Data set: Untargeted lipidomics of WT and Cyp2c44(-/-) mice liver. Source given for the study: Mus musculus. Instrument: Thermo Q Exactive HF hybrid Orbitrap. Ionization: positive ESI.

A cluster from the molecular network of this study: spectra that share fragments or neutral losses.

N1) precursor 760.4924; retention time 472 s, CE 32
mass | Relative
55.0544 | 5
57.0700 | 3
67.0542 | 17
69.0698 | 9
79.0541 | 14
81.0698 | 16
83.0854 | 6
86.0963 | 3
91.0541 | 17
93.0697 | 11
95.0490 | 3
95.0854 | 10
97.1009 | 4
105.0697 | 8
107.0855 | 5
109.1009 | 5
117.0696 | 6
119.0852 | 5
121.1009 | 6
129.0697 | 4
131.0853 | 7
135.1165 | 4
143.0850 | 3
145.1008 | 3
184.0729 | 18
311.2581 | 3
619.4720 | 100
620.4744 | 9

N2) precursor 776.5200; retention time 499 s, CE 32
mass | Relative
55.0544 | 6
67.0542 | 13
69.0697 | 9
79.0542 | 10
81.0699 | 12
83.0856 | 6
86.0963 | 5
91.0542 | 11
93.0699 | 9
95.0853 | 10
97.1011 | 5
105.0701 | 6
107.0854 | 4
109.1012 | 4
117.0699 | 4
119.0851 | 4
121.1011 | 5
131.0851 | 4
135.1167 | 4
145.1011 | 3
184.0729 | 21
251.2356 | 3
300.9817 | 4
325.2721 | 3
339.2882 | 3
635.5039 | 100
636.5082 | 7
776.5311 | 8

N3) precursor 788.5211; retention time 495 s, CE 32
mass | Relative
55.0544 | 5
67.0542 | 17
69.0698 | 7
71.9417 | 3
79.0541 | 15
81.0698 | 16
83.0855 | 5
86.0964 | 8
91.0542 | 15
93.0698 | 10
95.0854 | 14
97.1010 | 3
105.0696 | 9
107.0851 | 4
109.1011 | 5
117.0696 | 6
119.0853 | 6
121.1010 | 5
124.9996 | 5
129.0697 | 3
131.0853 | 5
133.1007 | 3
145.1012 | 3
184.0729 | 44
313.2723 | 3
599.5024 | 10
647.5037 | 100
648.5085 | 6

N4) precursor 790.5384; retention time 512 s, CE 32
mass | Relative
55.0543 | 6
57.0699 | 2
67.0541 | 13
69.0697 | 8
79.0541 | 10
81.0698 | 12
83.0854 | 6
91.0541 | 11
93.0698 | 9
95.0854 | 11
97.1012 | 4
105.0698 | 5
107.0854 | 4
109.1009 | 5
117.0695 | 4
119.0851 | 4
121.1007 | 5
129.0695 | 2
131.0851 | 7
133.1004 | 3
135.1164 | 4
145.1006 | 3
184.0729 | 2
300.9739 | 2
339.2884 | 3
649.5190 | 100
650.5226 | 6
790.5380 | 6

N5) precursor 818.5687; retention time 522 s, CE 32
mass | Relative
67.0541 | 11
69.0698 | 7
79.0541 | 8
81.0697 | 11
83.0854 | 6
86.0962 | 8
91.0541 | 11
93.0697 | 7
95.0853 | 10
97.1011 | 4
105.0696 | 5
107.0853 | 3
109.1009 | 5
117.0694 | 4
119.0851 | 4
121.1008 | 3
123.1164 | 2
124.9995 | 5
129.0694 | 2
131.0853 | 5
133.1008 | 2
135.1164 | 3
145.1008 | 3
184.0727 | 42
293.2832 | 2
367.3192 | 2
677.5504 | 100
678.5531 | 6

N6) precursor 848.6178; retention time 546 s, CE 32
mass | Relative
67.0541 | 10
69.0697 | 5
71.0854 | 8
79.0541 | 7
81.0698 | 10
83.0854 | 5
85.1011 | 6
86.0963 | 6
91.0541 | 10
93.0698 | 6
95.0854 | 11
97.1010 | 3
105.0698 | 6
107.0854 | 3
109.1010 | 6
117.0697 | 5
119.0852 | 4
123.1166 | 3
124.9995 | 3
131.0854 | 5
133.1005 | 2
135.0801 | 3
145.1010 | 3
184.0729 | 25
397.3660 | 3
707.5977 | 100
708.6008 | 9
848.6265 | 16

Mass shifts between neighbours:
N2 to N4: +14.0183, +CH2
N1 to N4: +30.0459, +C2H6
N2 to N5: +42.0487, +C3H6
N1 to N3: +28.0287, +C2H4
N5 to N6: +30.0491, +C2H6

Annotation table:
N4: phosphatidylethanolamine; PE 40:7; C45H76NO8P; [M+H]+.
N2: Ion formula C44H75NO8P+; adduct and structure open. Likely class: Glycerophospholipids.
N1: Ion formula C43H71NO8P+; adduct and structure open. Likely class: Glycerophospholipids.
N5: Ion formula C47H81NO8P+; adduct and structure open. Likely class: Glycerophospholipids.
N3: Fragment formulas: 184.0729 C5H15NO4P+, 81.0698 C6H9+, 67.0542 C5H7+. Ion formula C45H75NO8P+; adduct and structure open. Likely class: Glycerophospholipids.
N6: Ion formula C49H87NO8P+; adduct and structure open. Likely class: Glycerophospholipids.
